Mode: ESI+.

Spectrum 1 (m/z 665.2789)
124.0757: 39
134.0965: 56 = C9H12N+
138.0912: 181 = C8H12NO+
146.0600: 154 = C9H8NO+
150.0914: 114 = C9H12NO+
152.0710: 39
164.0708: 47 = C9H10NO2+
166.0863: 691 = C9H12NO2+
190.0495: 92 = C10H8NO3+
218.0813: 49 = C12H12NO3+
271.1437: 127 = C16H19N2O2+
273.1234: 38
281.1286: 45 = C17H17N2O2+
287.1381: 53 = C16H19N2O3+
293.1281: 48 = C18H17N2O2+
297.1233: 344 = C17H17N2O3+
298.1305: 70
299.1389: 729 = C17H19N2O3+
301.1548: 39
311.1382: 276 = C18H19N2O3+
315.1335: 1000 = C17H19N2O4+
325.1183: 266 = C18H17N2O4+
337.1180: 545 = C19H17N2O4+
339.1338: 43 = C19H19N2O4+
432.1917: 53 = C25H26N3O4+
450.2025: 44 = C25H28N3O5+
464.2188: 386 = C26H30N3O5+
490.1968: 110 = C27H28N3O6+
Call: Composition C34H41N4O10+; not identified further. Likely class: Tetrapyrroles and derivatives. (p = 0.95). Retention time: 217 s.

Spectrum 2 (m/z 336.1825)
71.0492: 49 = C4H7O+
81.0699: 166 = C6H9+
83.0856: 58 = C6H11+
84.0807: 88 = C5H10N+
85.0648: 99 = C5H9O+
93.0699: 57 = C7H9+
95.0855: 336 = C7H11+
97.0650: 110 = C6H9O+
97.1013: 49 = C7H13+
99.0804: 75 = C6H11O+
105.0007: 43 = C3H5O2S+
105.0700: 88 = C8H9+
107.0856: 60 = C8H11+
109.1012: 43 = C8H13+
119.0856: 159 = C9H11+
121.1012: 133 = C9H13+
122.0270: 112 = C3H8NO2S+
126.0222: 46 = C2H8NO3S+
133.1010: 191 = C10H13+
135.1165: 123 = C10H15+
137.1323: 135 = C10H17+
147.1163: 47 = C11H15+
161.1325: 1000 = C12H17+
167.1431: 39
179.1431: 794 = C12H19O+
189.0403: 191
193.1225: 78 = C12H17O2+
197.1535: 341 = C12H21O2+
Call: C15H30NO5S+; most likely C15H29NO5S as [M+H]+. No structure assigned. (p = 0.96). Retention time: 217 s.

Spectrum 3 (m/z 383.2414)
95.0855: 86 = C7H11+
105.0699: 81 = C8H9+
107.0857: 85 = C8H11+
119.0857: 111 = C9H11+
120.0807: 86
121.1015: 81 = C9H13+
126.0215: 85
133.1012: 102 = C10H13+
135.1169: 244 = C10H15+
145.1012: 118 = C11H13+
147.1168: 422 = C11H15+
149.1326: 106 = C11H17+
153.0910: 104 = C9H13O2+
161.0964: 84 = C11H13O+
163.0391: 101 = C9H7O3+
163.1119: 87 = C11H15O+
173.0965: 106 = C12H13O+
251.1795: 478 = C19H23+
269.1898: 952 = C19H25O+
275.1784: 77
281.1894: 138 = C20H25O+
287.2000: 296 = C19H27O2+ loss of C2H8O4
293.1901: 229 = C21H25O+ loss of H10O5
299.2011: 71 = C20H27O2+ loss of CH8O4
311.1994: 513 = C21H27O2+ loss of H8O4
329.2108: 1000 = C21H29O3+ loss of 3 H2O
347.2211: 806 = C21H31O4+ loss of 2 H2O
365.2327: 172 = C21H33O5+ loss of H2O
Call: Composition C21H35O6+; not identified further. Likely class: Steroids and steroid derivatives. (p = 1.00). Retention time: 218 s.

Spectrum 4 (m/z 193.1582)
55.0546: 29
67.0544: 26
79.0541: 29
81.0699: 28
85.0648: 167 = C5H9O+
93.0699: 91 = C7H9+
95.0855: 59 = C7H11+ loss of C6H10O
99.0804: 1000 = C6H11O+ loss of C7H10
105.0699: 30
107.0855: 106 = C8H11+ loss of C5H10O
107.9598: 298
108.9610: 29
109.1012: 170 = C8H13+ loss of C5H8O
111.9684: 49
119.0855: 68 = C9H11+ loss of C4H10O
121.1011: 40 = C9H13+ loss of C4H8O
123.1168: 36
128.0188: 34
133.1011: 117 = C10H13+ loss of C3H8O
135.1168: 245 = C10H15+ loss of C3H6O
137.0960: 120 = C9H13O+ loss of C4H8
147.1170: 31
151.1120: 45 = C10H15O+ loss of C3H6
151.9497: 104
153.0544: 26
169.9601: 59
175.1482: 81 = C13H19+ loss of H2O
193.1586: 702 = C13H21O+ precursor
Call: Composition C13H21O+; not identified further. (p = 1.00). Retention time: 218 s.

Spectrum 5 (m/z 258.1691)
55.0546: 15 = C4H7+
70.0652: 334 = C4H8N+
79.0543: 10 = C6H7+
81.0699: 11 = C6H9+
83.0855: 22 = C6H11+
97.1012: 68 = C7H13+
107.0855: 22 = C8H11+
116.0706: 1000 = C5H10NO2+
125.0961: 46 = C8H13O+
149.0121: 11
194.1541: 22 = C12H20NO+ loss of CH2O2 + H2O
212.1643: 29 = C12H22NO2+ loss of CH2O2
240.1592: 174 = C13H22NO3+ loss of H2O
258.1697: 64 = C13H24NO4+ precursor
Call: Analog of 3-hydroxynonanoyl proline (CCCCCCC(O)CC(=O)N1CCCC1C(=O)O); mass difference -14.0157, -CH2. Formula C13H23NO4, [M+H]+. Most simply one CH2 fewer (demethylated form or lower homolog), position undetermined. Retention time: 219 s.

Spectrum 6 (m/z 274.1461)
67.0543: 32
79.0542: 69 = C6H7+
81.0699: 71 = C6H9+
83.0855: 20
88.0391: 28
91.0541: 38
93.0699: 247 = C7H9+
95.0855: 130 = C7H11+
105.0699: 103 = C8H9+
107.0490: 43 = C7H7O+
107.0855: 281 = C8H11+
109.1011: 20
111.0263: 29
119.0491: 91 = C8H7O+
120.0526: 20
121.1012: 57 = C9H13+
123.0439: 71 = C7H7O2+
123.1167: 27
125.0419: 85 = C7H9S+
133.1011: 345 = C10H13+
135.1167: 934 = C10H15+
139.0391: 40 = C7H7O3+
151.0390: 32
151.1112: 22
153.1274: 39
155.0888: 72 = C9H15S+
167.0888: 503 = C10H15S+
185.0994: 1000 = C10H17OS+ loss of C3H7NO2
Call: Composition C13H24NO3S+; not identified further. (p = 0.99). Retention time: 219 s.

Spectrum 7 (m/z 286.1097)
85.0285: 34
88.0393: 60 = C3H6NO2+
91.0541: 27
93.0698: 22
95.0127: 49 = C5H3O2+
105.0702: 37
111.0439: 60 = C6H7O2+
117.0699: 27
119.0856: 158 = C9H11+
120.0116: 24
122.0269: 32
122.0964: 33
123.0260: 22
123.0442: 47 = C7H7O2+
123.0805: 27
137.0961: 46 = C9H13O+
147.0803: 55 = C10H11O+
151.0229: 28
151.0576: 1000 = C9H11S+
163.0753: 29
164.1071: 63 = C10H14NO+
165.0910: 234 = C10H13O2+
179.0523: 70 = C10H11OS+
181.0682: 45 = C10H13OS+
182.1173: 46 = C10H16NO2+
197.0629: 100 = C10H13O2S+ loss of C3H7NO2
222.0942: 22
286.1101: 60 = C13H20NO4S+ precursor
Call: Tentative composition C13H20NO4S+. (p = 0.80). Retention time: 219 s.

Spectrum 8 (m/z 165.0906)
57.0338: 177 = C3H5O+
76.0215: 45
82.0137: 67
91.0542: 513 = C7H7+ loss of C3H6O2
95.0490: 54 = C6H7O+ loss of C4H6O
97.0648: 57 = C6H9O+ loss of C4H4O
100.0243: 347
101.0249: 97
105.0698: 144 = C8H9+ loss of C2H4O2
107.0491: 93 = C7H7O+ loss of C3H6O
111.0440: 119 = C6H7O2+ loss of C4H6
115.0867: 58
117.0697: 47 = C9H9+ loss of CH4O2
118.0349: 117
119.0360: 31
119.0855: 265 = C9H11+ loss of CH2O2
122.0269: 135
123.0437: 146 = C7H7O2+ loss of C3H6
123.0804: 266 = C8H11O+ loss of C2H2O
123.9547: 116
129.0698: 31
132.0571: 92 = C9H8O+•
133.0647: 139 = C9H9O+ loss of CH4O
135.0803: 78 = C9H11O+ loss of CH2O
137.0960: 30
147.0442: 57
147.0804: 860 = C10H11O+ loss of H2O
165.0910: 1000 = C10H13O2+ precursor
Call: Composition C10H13O2+; not identified further. (p = 1.00). Retention time: 221 s.
Chance of each structure for C10H12O2 [M+H]+: Eugenol, C=CCc1ccc(O)c(OC)c1: 0.26; 1-phenylethyl acetate, CC(=O)OC(C)c1ccccc1: 0.08; 3-Hydroxy-4-phenylbutan-2-one, CC(=O)C(O)Cc1ccccc1: 0.03; something else: 0.63

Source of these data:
Organism or sample type: Ursus arctos
Mass spectrometer: Q Exactive
Study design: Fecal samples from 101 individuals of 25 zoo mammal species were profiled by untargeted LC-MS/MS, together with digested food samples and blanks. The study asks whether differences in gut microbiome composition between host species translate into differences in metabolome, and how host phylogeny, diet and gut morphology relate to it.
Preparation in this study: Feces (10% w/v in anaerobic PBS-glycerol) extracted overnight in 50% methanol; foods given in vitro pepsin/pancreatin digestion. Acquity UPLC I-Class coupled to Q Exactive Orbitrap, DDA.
Extract: 50% methanol
Material: feces
Method: LC-MS/MS, Q Exactive, DDA
Study: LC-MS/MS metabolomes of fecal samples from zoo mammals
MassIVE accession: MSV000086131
